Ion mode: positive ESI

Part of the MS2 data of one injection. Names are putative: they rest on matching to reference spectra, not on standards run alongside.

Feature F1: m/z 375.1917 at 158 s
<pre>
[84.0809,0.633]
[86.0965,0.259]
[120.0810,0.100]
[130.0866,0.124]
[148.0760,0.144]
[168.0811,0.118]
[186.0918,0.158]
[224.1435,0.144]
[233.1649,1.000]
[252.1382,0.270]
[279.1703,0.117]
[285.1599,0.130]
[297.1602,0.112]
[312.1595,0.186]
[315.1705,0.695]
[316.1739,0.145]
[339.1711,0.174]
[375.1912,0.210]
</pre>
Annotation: Formula C20H26N2O5 ([M+H]+), rings plus double bonds: 9. No structure assigned.
Fragment ions: 84.0809: C5H10N+; 86.0965: C5H12N+; 120.0810: C8H10N+; 130.0866: C6H12NO2+; 148.0760: C9H10NO+; 168.0811: C12H10N+; 186.0918: C12H12NO+ loss of C8H15NO4; 224.1435: C16H18N+ loss of C4H9NO5; 233.1649: C14H21N2O+ loss of C6H6O4; 252.1382: C17H18NO+ loss of C3H9NO4; 279.1703: C15H23N2O3+ loss of C5H4O2; 285.1599: C17H21N2O2+ loss of C3H6O3; 297.1602: C18H21N2O2+ loss of C2H6O3; 312.1595: C19H22NO3+ loss of CH5NO2; 315.1705: C18H23N2O3+ loss of C2H4O2; 339.1711: C20H23N2O3+ loss of 2 H2O; 375.1912: C20H27N2O5+ (precursor)

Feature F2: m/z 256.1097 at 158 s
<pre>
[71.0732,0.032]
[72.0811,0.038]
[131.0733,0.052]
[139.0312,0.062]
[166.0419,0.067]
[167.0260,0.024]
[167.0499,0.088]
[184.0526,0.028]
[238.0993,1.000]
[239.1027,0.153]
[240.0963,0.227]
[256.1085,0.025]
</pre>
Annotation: Tentative: Radafaxine (C13H18ClNO2, [M+H]+), CC1NC(C)(C)COC1(O)c1cccc(Cl)c1, or a close isomer. Alternative with the same formula: hydroxybupropion (CC(NC(C)(C)CO)C(=O)c1cccc(Cl)c1).
Fragment ions: 72.0811: C4H10N+ loss of C9H9ClO2; 139.0312: C8H8Cl+ loss of C5H11NO2; 166.0419: C9H9ClN+ loss of C4H10O2; 167.0260: C9H8ClO+ loss of C4H11NO; 184.0526: C9H11ClNO+ loss of C4H8O; 238.0993: C13H17ClNO+ loss of H2O; 256.1085: C13H19ClNO2+ (precursor)

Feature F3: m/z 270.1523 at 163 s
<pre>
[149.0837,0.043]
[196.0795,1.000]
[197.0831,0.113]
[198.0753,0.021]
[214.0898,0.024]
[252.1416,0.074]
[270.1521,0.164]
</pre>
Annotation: Ion C14H24NO2S+, likely [M+H]+ of C14H23NO2S; structure open.
Fragment ions: 196.0795: C10H14NOS+ loss of C4H10O; 252.1416: C14H22NOS+ loss of H2O; 270.1521: C14H24NO2S+ (precursor)
Ranked candidates for C14H23NO2S [M+H]+: 0.13 CSc1cc(C(O)C(C)NC(C)(C)C)ccc1O (in silico); 0.87 not listed

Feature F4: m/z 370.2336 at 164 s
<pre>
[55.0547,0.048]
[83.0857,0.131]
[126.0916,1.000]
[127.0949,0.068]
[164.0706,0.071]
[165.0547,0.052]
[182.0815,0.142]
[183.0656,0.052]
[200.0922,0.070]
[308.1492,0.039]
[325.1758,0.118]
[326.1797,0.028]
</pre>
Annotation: Ion formula probably C18H32N3O5+. Another ion of the same compound would help confirm this.
Fragment ions: 55.0547: C4H7+; 83.0857: C6H11+; 126.0916: C7H12NO+; 164.0706: C9H10NO2+; 165.0547: C9H9O3+; 182.0815: C9H12NO3+ loss of C9H20N2O2; 183.0656: C9H11O4+ loss of C9H21N3O; 200.0922: C9H14NO4+ loss of C9H18N2O; 325.1758: C16H25N2O5+ loss of C2H7N

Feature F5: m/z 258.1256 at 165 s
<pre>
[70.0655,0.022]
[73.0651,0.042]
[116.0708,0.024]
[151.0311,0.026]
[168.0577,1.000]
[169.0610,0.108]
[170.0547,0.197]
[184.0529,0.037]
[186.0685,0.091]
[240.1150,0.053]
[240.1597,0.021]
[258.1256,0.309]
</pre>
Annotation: Ion C13H21ClNO2+, likely [M+H]+ of C13H20ClNO2; structure open. Class: Benzene and substituted derivatives.
Fragment ions: 73.0651: C4H9O+ loss of C9H12ClNO; 168.0577: C9H11ClN+ loss of C4H10O2; 186.0685: C9H13ClNO+ loss of C4H8O; 240.1150: C13H19ClNO+ loss of H2O; 258.1256: C13H21ClNO2+ (precursor)
Ranked candidates for C13H20ClNO2 [M+H]+: 0.25 CC(NC(C)(C)CO)C(O)c1ccc(Cl)cc1; 0.14 CC(NC(C)(C)CO)C(O)c1cccc(Cl)c1; 0.61 not listed

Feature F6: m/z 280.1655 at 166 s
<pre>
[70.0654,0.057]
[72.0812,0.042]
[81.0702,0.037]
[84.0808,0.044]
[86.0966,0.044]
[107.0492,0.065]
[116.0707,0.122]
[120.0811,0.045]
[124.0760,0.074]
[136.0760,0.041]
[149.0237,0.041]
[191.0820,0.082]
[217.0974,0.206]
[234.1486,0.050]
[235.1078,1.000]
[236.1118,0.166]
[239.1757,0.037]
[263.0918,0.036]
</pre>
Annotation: Composition C14H22N3O3+; not identified further.
Fragment ions: 70.0654: C4H8N+; 72.0812: C4H10N+; 84.0808: C5H10N+ loss of C9H12N2O3; 86.0966: C5H12N+ loss of C9H10N2O3; 107.0492: C7H7O+ loss of C7H15N3O2; 116.0707: C5H10NO2+ loss of C9H12N2O; 120.0811: C8H10N+ loss of C6H12N2O3; 124.0760: C7H10NO+ loss of C7H12N2O2; 136.0760: C8H10NO+ loss of C6H12N2O2; 149.0237: C8H5O3+ loss of C6H17N3; 191.0820: C10H11N2O2+ loss of C4H11NO; 217.0974: C12H13N2O2+ loss of C2H9NO; 235.1078: C12H15N2O3+ loss of C2H7N

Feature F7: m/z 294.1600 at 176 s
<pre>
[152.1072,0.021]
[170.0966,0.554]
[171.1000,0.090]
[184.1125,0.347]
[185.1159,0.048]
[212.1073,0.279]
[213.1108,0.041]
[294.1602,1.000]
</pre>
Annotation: [M+H]+ of ondansetron (C18H19N3O); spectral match. n1(C)c2c(c3ccccc31)C(=O)C(Cn1ccnc1C)CC2 Isomers are not excluded.
Fragment ions: 170.0966: C12H12N+ loss of C6H8N2O; 184.1125: C13H14N+ loss of C5H6N2O; 212.1073: C14H14NO+ (piece *CC1CCc2c(c3ccccc3n2C)C1=O); 294.1602: C18H20N3O+ (precursor)

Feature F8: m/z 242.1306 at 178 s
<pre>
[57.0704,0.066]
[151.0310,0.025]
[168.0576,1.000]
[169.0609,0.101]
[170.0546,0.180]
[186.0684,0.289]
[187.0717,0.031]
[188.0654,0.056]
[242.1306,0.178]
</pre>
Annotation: C13H20ClNO, seen as [M+H]+; assigned to threo-Dihydrobupropion, CC(NC(C)(C)C)C(O)c1cccc(Cl)c1. Class: Benzene and substituted derivatives.
Fragment ions: 57.0704: C4H9+ (piece *C(C)(C)C); 168.0576: C9H11ClN+ loss of C4H10O; 186.0684: C9H13ClNO+ (piece *NC(C)C(O)c1cccc(Cl)c1); 242.1306: C13H21ClNO+ (precursor)
Ranked candidates for C13H20ClNO [M+H]+: 0.96 threo-Dihydrobupropion, CC(NC(C)(C)C)C(O)c1cccc(Cl)c1; 0.04 not listed

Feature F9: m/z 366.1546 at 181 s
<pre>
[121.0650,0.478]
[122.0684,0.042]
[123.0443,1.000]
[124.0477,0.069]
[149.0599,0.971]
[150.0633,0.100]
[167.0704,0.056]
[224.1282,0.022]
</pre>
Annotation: Ion C18H24NO7+, likely [M+NH4]+ of C18H20O7; structure open.
Fragment ions: 121.0650: C8H9O+; 123.0443: C7H7O2+; 149.0599: C9H9O2+; 167.0704: C9H11O3+ loss of C9H13NO4

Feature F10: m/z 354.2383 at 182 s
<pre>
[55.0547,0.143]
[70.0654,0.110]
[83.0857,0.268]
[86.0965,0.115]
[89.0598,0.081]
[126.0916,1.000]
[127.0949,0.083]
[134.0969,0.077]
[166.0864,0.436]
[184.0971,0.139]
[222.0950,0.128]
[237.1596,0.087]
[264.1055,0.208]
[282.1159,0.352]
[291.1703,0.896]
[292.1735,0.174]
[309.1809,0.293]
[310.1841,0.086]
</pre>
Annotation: Composition C18H32N3O4+; not identified further.
Fragment ions: 55.0547: C4H7+; 70.0654: C4H8N+; 83.0857: C6H11+; 86.0965: C5H12N+; 126.0916: C7H12NO+; 134.0969: C9H12N+; 166.0864: C9H12NO2+ loss of C9H20N2O2; 184.0971: C9H14NO3+ loss of C9H18N2O; 237.1596: C13H21N2O2+ loss of C5H11NO2; 291.1703: C16H23N2O3+ loss of C2H9NO; 309.1809: C16H25N2O4+ loss of C2H7N

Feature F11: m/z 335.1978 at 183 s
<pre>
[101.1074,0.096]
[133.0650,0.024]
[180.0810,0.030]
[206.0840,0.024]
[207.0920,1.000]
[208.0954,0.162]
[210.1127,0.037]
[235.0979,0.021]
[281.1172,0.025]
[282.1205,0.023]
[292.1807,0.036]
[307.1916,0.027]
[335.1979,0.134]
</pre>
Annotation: Ion C19H23N6+, likely [M+H]+ of C19H22N6; structure open. Class: Benzene and substituted derivatives.
Fragment ions: 101.1074: C5H13N2+; 207.0920: C14H11N2+ loss of C5H12N4; 335.1979: C19H23N6+ (precursor)
Ranked candidates for C19H22N6 [M+H]+: 0.29 CCCCC(N)=NCc1ccc(-c2ccccc2-c2nn[nH]n2)cc1; 0.17 CN1CCN(Cc2ccc(-c3ccccc3-c3nn[nH]n3)cc2)CC1; 0.54 not listed

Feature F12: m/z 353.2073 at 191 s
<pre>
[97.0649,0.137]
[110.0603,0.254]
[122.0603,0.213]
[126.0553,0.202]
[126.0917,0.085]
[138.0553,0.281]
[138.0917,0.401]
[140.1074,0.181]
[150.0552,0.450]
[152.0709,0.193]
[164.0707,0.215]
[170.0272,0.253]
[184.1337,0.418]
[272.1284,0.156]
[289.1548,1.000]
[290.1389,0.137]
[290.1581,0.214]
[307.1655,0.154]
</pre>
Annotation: Ion formula probably C18H29N2O5+.
Fragment ions: 97.0649: C6H9O+; 110.0603: C6H8NO+; 122.0603: C7H8NO+; 126.0553: C6H8NO2+; 126.0917: C7H12NO+; 138.0553: C7H8NO2+; 138.0917: C8H12NO+; 140.1074: C8H14NO+; 150.0552: C8H8NO2+; 152.0709: C8H10NO2+; 164.0707: C9H10NO2+ loss of C9H19NO3; 184.1337: C10H18NO2+ loss of C8H11NO3; 272.1284: C16H18NO3+ loss of C2H11NO2; 289.1548: C16H21N2O3+ loss of C2H8O2; 290.1389: C16H20NO4+ loss of C2H9NO; 307.1655: C16H23N2O4+ loss of C2H6O

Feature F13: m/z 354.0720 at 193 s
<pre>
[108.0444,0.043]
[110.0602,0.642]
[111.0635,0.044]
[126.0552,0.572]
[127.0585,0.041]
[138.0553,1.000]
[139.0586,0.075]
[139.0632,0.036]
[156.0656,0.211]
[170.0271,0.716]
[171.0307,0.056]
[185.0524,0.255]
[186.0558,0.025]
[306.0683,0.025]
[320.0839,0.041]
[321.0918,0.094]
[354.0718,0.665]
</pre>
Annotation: [M+H]+ of C15H13F2N3O3S. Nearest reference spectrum 4'-O-Demethyl pantoprazole sulfide, COc1c(CSc2nc3ccc(OC(F)F)cc3[nH]2)[nH]ccc1=O; the fit is partial, so an isomer is as likely.
Fragment ions: 108.0444: C6H6NO+; 110.0602: C6H8NO+; 126.0552: C6H8NO2+; 170.0271: C7H8NO2S+ loss of C8H6F2N2O; 185.0524: C8H7F2N2O+ loss of C7H7NO2S; 306.0683: C14H10F2N3O3+ loss of CH4S; 320.0839: C15H12F2N3O3+ loss of H2S; 354.0718: C15H14F2N3O3S+ (precursor)

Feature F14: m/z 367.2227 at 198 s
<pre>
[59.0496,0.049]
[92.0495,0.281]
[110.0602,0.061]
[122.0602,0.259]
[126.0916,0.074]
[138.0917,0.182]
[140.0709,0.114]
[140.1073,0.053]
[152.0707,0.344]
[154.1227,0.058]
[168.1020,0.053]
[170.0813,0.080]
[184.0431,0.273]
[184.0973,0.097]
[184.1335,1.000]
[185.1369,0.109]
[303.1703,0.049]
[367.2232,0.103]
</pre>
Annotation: Ion C19H31N2O5+, likely [M+H]+ of C19H30N2O5; structure open.
Fragment ions: 59.0496: C3H7O+; 92.0495: C6H6N+; 110.0602: C6H8NO+; 122.0602: C7H8NO+; 126.0916: C7H12NO+; 138.0917: C8H12NO+; 140.0709: C7H10NO2+; 140.1073: C8H14NO+; 152.0707: C8H10NO2+; 154.1227: C9H16NO+; 168.1020: C9H14NO2+ loss of C10H17NO3; 170.0813: C8H12NO3+ loss of C11H19NO2; 184.0973: C9H14NO3+ loss of C10H17NO2; 184.1335: C10H18NO2+ loss of C9H13NO3; 303.1703: C17H23N2O3+ loss of C2H8O2; 367.2232: C19H31N2O5+ (precursor)

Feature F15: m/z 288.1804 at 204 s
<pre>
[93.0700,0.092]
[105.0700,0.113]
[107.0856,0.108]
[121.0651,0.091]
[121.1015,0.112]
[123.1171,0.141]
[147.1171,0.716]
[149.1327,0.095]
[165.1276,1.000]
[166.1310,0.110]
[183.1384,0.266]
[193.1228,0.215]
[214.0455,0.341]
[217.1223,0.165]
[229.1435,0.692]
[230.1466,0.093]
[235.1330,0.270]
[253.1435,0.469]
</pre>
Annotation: Ion C14H26NO5+, likely [M+NH4]+ of C14H22O5; structure open.
Fragment ions: 93.0700: C7H9+ loss of C7H17NO5; 105.0700: C8H9+ loss of C6H17NO5; 107.0856: C8H11+ loss of C6H15NO5; 121.0651: C8H9O+ loss of C6H17NO4; 121.1015: C9H13+ loss of C5H13NO5; 123.1171: C9H15+ loss of C5H11NO5; 147.1171: C11H15+ loss of C3H11NO5; 149.1327: C11H17+ loss of C3H9NO5; 165.1276: C11H17O+ loss of C3H9NO4; 183.1384: C11H19O2+ loss of C3H7NO3; 193.1228: C12H17O2+ loss of C2H9NO3; 217.1223: C14H17O2+ loss of H9NO3; 229.1435: C12H21O4+ loss of C2H5NO; 235.1330: C14H19O3+ loss of 2 H2O + NH3; 253.1435: C14H21O4+ loss of H2O + NH3

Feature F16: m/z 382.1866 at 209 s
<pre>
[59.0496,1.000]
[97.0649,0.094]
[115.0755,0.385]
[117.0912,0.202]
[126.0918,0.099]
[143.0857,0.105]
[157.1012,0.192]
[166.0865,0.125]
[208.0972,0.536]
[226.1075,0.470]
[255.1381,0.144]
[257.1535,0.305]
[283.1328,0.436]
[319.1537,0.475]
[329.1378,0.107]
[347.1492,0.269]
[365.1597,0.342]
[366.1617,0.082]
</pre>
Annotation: Composition C19H28NO7+; not identified further.
Fragment ions: 59.0496: C3H7O+; 97.0649: C6H9O+; 115.0755: C6H11O2+; 117.0912: C6H13O2+; 143.0857: C11H11+; 157.1012: C12H13+; 166.0865: C9H12NO2+; 208.0972: C11H14NO3+ loss of C8H14O4; 226.1075: C11H16NO4+ loss of C8H12O3; 255.1381: C17H19O2+ loss of C2H9NO5; 257.1535: C17H21O2+ loss of C2H7NO5; 283.1328: C18H19O3+ loss of CH9NO4; 319.1537: C18H23O5+ loss of CH5NO2; 329.1378: C19H21O5+ loss of 2 H2O + NH3; 347.1492: C19H23O6+ loss of H2O + NH3; 365.1597: C19H25O7+ loss of NH3

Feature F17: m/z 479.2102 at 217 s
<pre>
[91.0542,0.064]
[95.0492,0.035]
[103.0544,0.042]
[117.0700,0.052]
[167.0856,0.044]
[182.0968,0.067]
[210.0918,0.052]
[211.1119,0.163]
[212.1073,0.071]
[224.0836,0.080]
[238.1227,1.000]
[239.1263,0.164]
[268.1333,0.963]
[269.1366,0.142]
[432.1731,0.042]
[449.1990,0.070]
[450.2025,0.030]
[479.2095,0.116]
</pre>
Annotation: Ion C28H32ClN2O3+, likely [M+H]+ of C28H31ClN2O3; structure open. Class: Benzene and substituted derivatives.
Fragment ions: 91.0542: C7H7+; 103.0544: C8H7+; 117.0700: C9H9+; 167.0856: C13H11+; 182.0968: C13H12N+; 210.0918: C14H12NO+; 211.1119: C15H15O+; 212.1073: C14H14NO+; 224.0836: C12H15ClNO+; 238.1227: C16H16NO+; 268.1333: C17H18NO2+; 432.1731: C27H27ClNO2+ loss of CH5NO; 449.1990: C27H30ClN2O2+ loss of CH2O; 479.2095: C28H32ClN2O3+ (precursor)

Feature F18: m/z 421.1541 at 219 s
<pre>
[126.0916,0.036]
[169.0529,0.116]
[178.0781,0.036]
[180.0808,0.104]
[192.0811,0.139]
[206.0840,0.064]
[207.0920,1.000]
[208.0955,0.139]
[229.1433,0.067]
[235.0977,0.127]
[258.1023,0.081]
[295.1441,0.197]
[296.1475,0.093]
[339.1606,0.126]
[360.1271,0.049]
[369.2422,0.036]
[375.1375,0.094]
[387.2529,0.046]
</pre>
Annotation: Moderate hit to Losartan Carboxaldehyde, CCCCc1nc(Cl)c(C=O)n1Cc1ccc(-c2ccccc2-c2nn[nH]n2)cc1; C22H21ClN6O as [M+H]+. The formula is firmer than the structure.
Fragment ions: 169.0529: C8H10ClN2+; 180.0808: C13H10N+; 192.0811: C14H10N+; 207.0920: C14H11N2+; 235.0977: C14H11N4+ loss of C8H11ClN2O; 258.1023: C17H12N3+ loss of C5H10ClN3O; 339.1606: C22H19N4+ loss of H3ClN2O

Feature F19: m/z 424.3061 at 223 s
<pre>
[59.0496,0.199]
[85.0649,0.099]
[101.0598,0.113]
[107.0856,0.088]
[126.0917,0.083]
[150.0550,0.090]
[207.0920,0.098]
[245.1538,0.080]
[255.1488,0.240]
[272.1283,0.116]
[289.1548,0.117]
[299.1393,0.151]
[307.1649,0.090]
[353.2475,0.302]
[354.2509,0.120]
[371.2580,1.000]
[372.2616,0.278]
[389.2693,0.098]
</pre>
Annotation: Ion C24H42NO5+, likely [M+NH4]+ of C24H38O5; structure open. Class: Steroids and steroid derivatives.
Fragment ions: 59.0496: C3H7O+; 85.0649: C5H9O+; 101.0598: C5H9O2+; 107.0856: C8H11+; 150.0550: C8H8NO2+; 353.2475: C24H33O2+ loss of H9NO3; 371.2580: C24H35O3+ loss of 2 H2O + NH3; 389.2693: C24H37O4+ loss of H2O + NH3
Ranked candidates for C24H38O5 [M+NH4]+: 0.26 3-alpha-7-beta-12-keto, CC(CCC(=O)O)C1CCC2C3C(O)CC4CC(O)CCC4(C)C3CC(=O)C12C; 0.20 7-Ketodeoxycholic acid, CC(CCC(=O)O)C1CCC2C3C(=O)CC4CC(O)CCC4(C)C3CC(O)C12C; 0.06 CC(CCC(=O)O)C1CCC2C(CC=O)C(C3(C)CCC(O)CC3=O)CCC12C; 0.48 not listed

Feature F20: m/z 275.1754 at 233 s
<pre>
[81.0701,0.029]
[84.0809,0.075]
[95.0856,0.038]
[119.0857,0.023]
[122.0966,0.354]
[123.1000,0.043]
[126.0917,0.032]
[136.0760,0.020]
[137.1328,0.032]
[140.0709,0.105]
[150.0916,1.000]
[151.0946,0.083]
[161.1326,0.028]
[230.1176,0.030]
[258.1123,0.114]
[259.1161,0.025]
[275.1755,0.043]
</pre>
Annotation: Composition C16H23N2O2+; not identified further.
Fragment ions: 84.0809: C5H10N+ loss of C11H13NO2; 122.0966: C8H12N+ loss of C8H11NO2; 140.0709: C7H10NO2+ loss of C9H13N; 150.0916: C9H12NO+ loss of C7H11NO; 275.1755: C16H23N2O2+ (precursor)

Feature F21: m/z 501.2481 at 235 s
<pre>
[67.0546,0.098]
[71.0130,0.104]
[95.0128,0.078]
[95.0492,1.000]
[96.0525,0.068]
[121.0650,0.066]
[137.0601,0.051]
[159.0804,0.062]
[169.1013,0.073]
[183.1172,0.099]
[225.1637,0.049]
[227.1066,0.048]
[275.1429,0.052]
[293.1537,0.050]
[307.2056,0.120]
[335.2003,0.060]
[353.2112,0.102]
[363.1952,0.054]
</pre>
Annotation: Composition C28H37O8+; not identified further.
Fragment ions: 67.0546: C5H7+; 71.0130: C3H3O2+; 95.0128: C5H3O2+; 95.0492: C6H7O+; 121.0650: C8H9O+; 137.0601: C8H9O2+; 159.0804: C11H11O+; 169.1013: C13H13+; 183.1172: C14H15+; 225.1637: C17H21+; 227.1066: C15H15O2+; 275.1429: C20H19O+; 293.1537: C20H21O2+; 307.2056: C22H27O+ loss of C6H10O7; 335.2003: C23H27O2+ loss of C5H10O6; 353.2112: C23H29O3+ loss of C5H8O5; 363.1952: C24H27O3+ loss of C4H10O5

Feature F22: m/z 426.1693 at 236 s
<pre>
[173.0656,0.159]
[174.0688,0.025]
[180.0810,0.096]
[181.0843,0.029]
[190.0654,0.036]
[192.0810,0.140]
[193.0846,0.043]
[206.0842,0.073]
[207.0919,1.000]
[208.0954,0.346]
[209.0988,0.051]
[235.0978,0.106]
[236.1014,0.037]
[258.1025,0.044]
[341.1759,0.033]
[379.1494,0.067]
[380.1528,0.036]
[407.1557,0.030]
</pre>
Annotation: Unknown.

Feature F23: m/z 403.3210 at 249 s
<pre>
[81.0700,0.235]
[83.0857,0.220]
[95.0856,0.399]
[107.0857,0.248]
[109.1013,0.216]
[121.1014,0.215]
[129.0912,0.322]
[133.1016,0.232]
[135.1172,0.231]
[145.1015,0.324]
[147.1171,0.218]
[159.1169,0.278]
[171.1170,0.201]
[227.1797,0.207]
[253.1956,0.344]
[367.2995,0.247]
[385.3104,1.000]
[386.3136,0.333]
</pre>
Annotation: Composition C26H43O3+; not identified further. Class: Steroids and steroid derivatives.
Fragment ions: 81.0700: C6H9+; 83.0857: C6H11+; 95.0856: C7H11+; 107.0857: C8H11+; 109.1013: C8H13+; 121.1014: C9H13+; 129.0912: C7H13O2+; 133.1016: C10H13+; 135.1172: C10H15+; 145.1015: C11H13+; 147.1171: C11H15+; 159.1169: C12H15+; 171.1170: C13H15+; 227.1797: C17H23+ loss of C9H20O3; 367.2995: C26H39O+ loss of 2 H2O; 385.3104: C26H41O2+ loss of H2O

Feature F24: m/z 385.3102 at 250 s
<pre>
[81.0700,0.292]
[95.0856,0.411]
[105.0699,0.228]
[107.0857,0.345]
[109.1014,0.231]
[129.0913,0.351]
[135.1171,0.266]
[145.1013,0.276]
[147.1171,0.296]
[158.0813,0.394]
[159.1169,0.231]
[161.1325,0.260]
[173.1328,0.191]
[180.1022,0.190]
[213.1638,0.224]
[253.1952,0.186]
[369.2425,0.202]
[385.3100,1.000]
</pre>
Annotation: Composition C26H41O2+; not identified further. Class: Steroids and steroid derivatives. Co-elutes with F23, which gives this ion as a fragment: possibly formed in the source.
Fragment ions: 81.0700: C6H9+; 95.0856: C7H11+; 105.0699: C8H9+; 107.0857: C8H11+; 109.1014: C8H13+; 129.0913: C7H13O2+; 135.1171: C10H15+; 145.1013: C11H13+; 147.1171: C11H15+; 159.1169: C12H15+; 161.1325: C12H17+; 173.1328: C13H17+; 213.1638: C16H21+ loss of C10H20O2; 253.1952: C19H25+ loss of C7H16O2; 385.3100: C26H41O2+ (precursor)

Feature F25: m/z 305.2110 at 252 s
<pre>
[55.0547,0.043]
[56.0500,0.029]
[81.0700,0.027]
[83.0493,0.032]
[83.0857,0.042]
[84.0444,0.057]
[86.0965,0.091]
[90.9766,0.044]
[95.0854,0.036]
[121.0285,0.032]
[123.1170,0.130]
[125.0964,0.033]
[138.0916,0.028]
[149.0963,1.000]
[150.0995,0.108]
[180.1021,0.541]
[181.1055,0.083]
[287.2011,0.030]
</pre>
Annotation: Ion C19H29O3+, likely [M+H]+ of C19H28O3; structure open.
Fragment ions: 55.0547: C4H7+; 83.0857: C6H11+; 123.1170: C9H15+ loss of C10H14O3; 149.0963: C10H13O+ loss of C9H16O2
Ranked candidates for C19H28O3 [M+H]+: 0.15 Cc1cc(C)c2c(c1C)OC(C)(CCCC(C)C(=O)O)CC2 (in silico); 0.85 not listed

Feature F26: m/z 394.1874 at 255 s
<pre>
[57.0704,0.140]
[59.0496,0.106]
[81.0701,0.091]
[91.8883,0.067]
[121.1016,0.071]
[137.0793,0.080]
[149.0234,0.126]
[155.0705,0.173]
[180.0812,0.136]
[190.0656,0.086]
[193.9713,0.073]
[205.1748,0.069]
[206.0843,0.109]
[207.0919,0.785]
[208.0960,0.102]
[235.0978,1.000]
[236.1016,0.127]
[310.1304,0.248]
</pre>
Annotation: Ion C21H24N5O3+, likely [M+H]+ of C21H23N5O3; structure open.
Fragment ions: 57.0704: C4H9+; 59.0496: C3H7O+; 81.0701: C6H9+; 121.1016: C9H13+; 149.0234: C8H5O3+; 155.0705: C8H11O3+; 180.0812: C13H10N+; 190.0656: C14H8N+; 206.0843: C14H10N2+•; 207.0919: C14H11N2+ loss of C7H13N3O3; 235.0978: C14H11N4+ loss of C7H13NO3; 310.1304: C16H16N5O2+ loss of C5H8O
Ranked candidates for C21H23N5O3 [M+H]+: 0.49 CCCCC(=O)N(CC(=O)O)Cc1ccc(-c2ccccc2-c2nn[nH]n2)cc1; 0.04 CCCCC(=O)OCC(=O)NCc1ccc(-c2ccccc2-c2nn[nH]n2)cc1; 0.47 not listed

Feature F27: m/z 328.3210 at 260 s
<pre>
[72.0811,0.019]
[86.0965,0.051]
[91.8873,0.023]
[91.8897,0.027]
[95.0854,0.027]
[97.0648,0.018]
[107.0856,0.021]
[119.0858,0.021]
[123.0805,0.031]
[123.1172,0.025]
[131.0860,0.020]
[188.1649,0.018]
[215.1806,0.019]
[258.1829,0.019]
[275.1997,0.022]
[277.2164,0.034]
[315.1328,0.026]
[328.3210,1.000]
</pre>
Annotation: Composition C20H42NO2+; not identified further.
Fragment ions: 72.0811: C4H10N+; 86.0965: C5H12N+; 95.0854: C7H11+; 97.0648: C6H9O+; 107.0856: C8H11+; 119.0858: C9H11+; 123.0805: C8H11O+; 123.1172: C9H15+; 188.1649: C10H22NO2+ loss of C10H20; 328.3210: C20H42NO2+ (precursor)

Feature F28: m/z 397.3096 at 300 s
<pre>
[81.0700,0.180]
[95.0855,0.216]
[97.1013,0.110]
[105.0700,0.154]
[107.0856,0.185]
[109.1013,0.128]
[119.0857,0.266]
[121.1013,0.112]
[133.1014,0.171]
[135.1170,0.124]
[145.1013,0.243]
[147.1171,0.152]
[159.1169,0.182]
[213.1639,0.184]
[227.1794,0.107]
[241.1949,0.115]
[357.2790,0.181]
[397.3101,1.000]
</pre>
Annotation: Composition C27H41O2+; not identified further. Class: Steroids and steroid derivatives.
Fragment ions: 81.0700: C6H9+; 95.0855: C7H11+; 97.1013: C7H13+; 105.0700: C8H9+; 107.0856: C8H11+; 109.1013: C8H13+; 119.0857: C9H11+; 121.1013: C9H13+; 133.1014: C10H13+; 135.1170: C10H15+; 145.1013: C11H13+; 147.1171: C11H15+; 159.1169: C12H15+; 213.1639: C16H21+ loss of C11H20O2; 227.1794: C17H23+ loss of C10H18O2; 241.1949: C18H25+ loss of C9H16O2; 357.2790: C24H37O2+ loss of C3H4; 397.3101: C27H41O2+ (precursor)

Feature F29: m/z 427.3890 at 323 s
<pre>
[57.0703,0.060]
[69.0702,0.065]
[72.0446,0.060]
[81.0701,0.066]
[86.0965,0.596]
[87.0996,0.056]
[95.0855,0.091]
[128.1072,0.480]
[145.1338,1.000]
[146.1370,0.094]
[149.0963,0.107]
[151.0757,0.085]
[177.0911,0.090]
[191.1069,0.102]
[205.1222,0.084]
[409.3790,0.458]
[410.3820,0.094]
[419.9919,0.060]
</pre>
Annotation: Ion C25H51N2O3+, likely [M+H]+ of C25H50N2O3; structure open.
Fragment ions: 57.0703: C4H9+; 69.0702: C5H9+; 72.0446: C3H6NO+; 81.0701: C6H9+; 86.0965: C5H12N+; 95.0855: C7H11+; 128.1072: C7H14NO+; 145.1338: C7H17N2O+; 149.0963: C10H13O+; 151.0757: C9H11O2+; 177.0911: C11H13O2+; 191.1069: C12H15O2+; 205.1222: C13H17O2+; 409.3790: C25H49N2O2+ loss of H2O
Ranked candidates for C25H50N2O3 [M+H]+: 0.13 CCCCCCC(O)CCCCCCCCCCC(=O)NCCCCCNC(C)=O (in silico); 0.87 not listed
